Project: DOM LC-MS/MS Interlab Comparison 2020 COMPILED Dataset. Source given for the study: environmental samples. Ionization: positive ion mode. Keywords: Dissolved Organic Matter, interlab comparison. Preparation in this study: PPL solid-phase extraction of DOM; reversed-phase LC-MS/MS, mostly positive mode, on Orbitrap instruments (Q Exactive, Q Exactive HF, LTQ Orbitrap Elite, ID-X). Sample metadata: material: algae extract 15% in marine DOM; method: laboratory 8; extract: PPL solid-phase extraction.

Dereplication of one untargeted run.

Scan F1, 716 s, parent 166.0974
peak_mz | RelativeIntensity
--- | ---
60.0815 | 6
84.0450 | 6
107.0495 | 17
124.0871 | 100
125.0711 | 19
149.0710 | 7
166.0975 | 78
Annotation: Fragments: 149.0710 C8H9N2O+, 125.0711 C6H9N2O+, 124.0871 C6H10N3+, 107.0495 C7H7O+, 84.0450 C4H6NO+. C8H12N3O+; most likely C8H11N3O as [M+H]+. No structure assigned.
Chance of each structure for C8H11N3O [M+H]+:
N-(2,5-dimethylpyrimidin-4-yl)acetamide, CC(=O)Nc1nc(C)ncc1C (in silico) 0.09
CC(=O)Nc1cnc(C)nc1C (in silico) 0.04
CC(=O)Nc1nc(C)cnc1C (in silico) 0.04
none of these 0.83

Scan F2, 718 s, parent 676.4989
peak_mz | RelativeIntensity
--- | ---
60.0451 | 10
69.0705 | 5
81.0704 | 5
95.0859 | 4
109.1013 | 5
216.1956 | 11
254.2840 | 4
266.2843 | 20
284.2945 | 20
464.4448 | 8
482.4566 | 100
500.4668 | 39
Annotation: C36H70NO10+; most likely C36H69NO10 as [M+H]+. No structure assigned.
Chance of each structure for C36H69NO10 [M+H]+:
CCCCCCCCCCCCCCCC(O)C(COC1OC(C(=O)O)C(O)C(O)C1O)NC(=O)C(O)CCCCCCCCCC (in silico) 0.19
none of these 0.81

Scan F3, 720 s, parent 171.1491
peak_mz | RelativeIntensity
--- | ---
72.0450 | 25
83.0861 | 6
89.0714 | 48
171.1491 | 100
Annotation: C9H19N2O+; most likely C9H18N2O as [M+H]+. No structure assigned.
Chance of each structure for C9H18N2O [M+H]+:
3-Cyclohexyl-1,1-dimethylurea, CN(C)C(=O)NC1CCCCC1 0.28
none of these 0.72

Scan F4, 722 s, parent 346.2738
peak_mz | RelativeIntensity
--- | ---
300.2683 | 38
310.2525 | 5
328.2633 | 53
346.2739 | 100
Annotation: Fragments: 328.2633 C22H34NO+, 300.2683 C21H34N+. Composition C22H36NO2+; not identified further.

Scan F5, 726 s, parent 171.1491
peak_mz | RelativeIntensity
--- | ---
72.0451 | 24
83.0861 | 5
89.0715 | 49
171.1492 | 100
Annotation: Fragments: 89.0715 C3H9N2O+, 72.0451 C3H6NO+. C9H19N2O+; most likely C9H18N2O as [M+H]+. No structure assigned.
Chance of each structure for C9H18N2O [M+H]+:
3-Cyclohexyl-1,1-dimethylurea, CN(C)C(=O)NC1CCCCC1 0.28
none of these 0.72

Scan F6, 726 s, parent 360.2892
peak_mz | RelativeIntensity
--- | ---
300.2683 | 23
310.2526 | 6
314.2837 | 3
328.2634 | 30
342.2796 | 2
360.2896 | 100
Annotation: Assigned ions: 328.2634 C22H34NO+, 310.2526 C22H32N+, 300.2683 C21H34N+. Composition C23H38NO2+; not identified further.

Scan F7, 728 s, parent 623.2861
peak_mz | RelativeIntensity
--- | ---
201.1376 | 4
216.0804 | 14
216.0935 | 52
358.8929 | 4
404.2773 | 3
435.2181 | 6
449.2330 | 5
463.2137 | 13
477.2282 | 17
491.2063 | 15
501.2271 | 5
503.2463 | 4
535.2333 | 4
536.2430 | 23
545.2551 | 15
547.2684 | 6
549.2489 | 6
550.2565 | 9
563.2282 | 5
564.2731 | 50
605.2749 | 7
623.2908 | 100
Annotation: C36H39N4O6+; most likely C36H38N4O6 as [M+H]+. No structure assigned. Likely class: Tetrapyrroles and derivatives.

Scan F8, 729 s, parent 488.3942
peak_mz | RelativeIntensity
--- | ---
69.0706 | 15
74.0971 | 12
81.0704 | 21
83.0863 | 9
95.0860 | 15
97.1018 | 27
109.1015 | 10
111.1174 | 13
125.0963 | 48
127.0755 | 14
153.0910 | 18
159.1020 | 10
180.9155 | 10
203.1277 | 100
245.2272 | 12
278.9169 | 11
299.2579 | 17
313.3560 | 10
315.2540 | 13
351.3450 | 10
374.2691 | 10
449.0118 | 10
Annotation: C27H54NO6+; most likely C27H50O6 as [M+NH4]+. No structure assigned. Likely class: Fatty Acyls.

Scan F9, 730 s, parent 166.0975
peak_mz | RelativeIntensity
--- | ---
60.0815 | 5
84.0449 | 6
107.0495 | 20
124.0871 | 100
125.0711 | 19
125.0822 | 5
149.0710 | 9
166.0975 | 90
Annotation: C8H12N3O+; most likely C8H11N3O as [M+H]+. No structure assigned.
Chance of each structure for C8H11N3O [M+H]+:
N-(2,5-dimethylpyrimidin-4-yl)acetamide, CC(=O)Nc1nc(C)ncc1C (in silico) 0.09
CC(=O)Nc1cnc(C)nc1C (in silico) 0.04
CC(=O)Nc1nc(C)cnc1C (in silico) 0.04
none of these 0.83

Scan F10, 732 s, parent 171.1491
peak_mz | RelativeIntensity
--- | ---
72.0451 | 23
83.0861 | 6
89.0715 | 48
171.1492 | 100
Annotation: C9H19N2O+; most likely C9H18N2O as [M+H]+. No structure assigned.
Chance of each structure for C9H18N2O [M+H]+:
3-Cyclohexyl-1,1-dimethylurea, CN(C)C(=O)NC1CCCCC1 0.28
none of these 0.72

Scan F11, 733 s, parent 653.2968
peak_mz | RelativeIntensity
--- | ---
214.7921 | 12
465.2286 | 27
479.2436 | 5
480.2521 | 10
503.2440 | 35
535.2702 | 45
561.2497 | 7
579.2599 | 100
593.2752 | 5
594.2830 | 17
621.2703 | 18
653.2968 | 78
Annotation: C37H41N4O7+; most likely C37H40N4O7 as [M+H]+. No structure assigned. Likely class: Tetrapyrroles and derivatives.
Chance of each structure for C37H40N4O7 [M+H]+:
C=Cc1c(C)c2cc3nc(c4c5nc(cc6[nH]c(cc1[nH]2)c(C)c6CC)C(C)=C5C(=O)OC4(OC)C(=O)OC)C(CCC(=O)OC)C3C 0.30
C=Cc1c2[nH]c(c1C)C=C1N=C(C(=C(O)C(=O)OC)C3=NC(=CC4=NC(=C2)C(C)=C4CC)C(C)=C3C(=O)OC)C(CCC(=O)OC)C1C 0.24
CCC1=C(C=O)c2cc3[nH]c(cc4nc(c5c6[nH]c(cc1n2)c(C)c6C(=O)C5(OC)C(=O)OC)C(CCC(=O)OC)C4C)c(C)c3CC (in silico) 0.03
none of these 0.43

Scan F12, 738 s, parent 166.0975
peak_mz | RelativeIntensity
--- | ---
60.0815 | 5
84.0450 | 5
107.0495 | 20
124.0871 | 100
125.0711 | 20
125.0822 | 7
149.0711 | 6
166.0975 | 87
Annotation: C8H12N3O+; most likely C8H11N3O as [M+H]+. No structure assigned.
Chance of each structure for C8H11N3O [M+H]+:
N-(2,5-dimethylpyrimidin-4-yl)acetamide, CC(=O)Nc1nc(C)ncc1C (in silico) 0.09
CC(=O)Nc1cnc(C)nc1C (in silico) 0.04
CC(=O)Nc1nc(C)cnc1C (in silico) 0.04
none of these 0.83
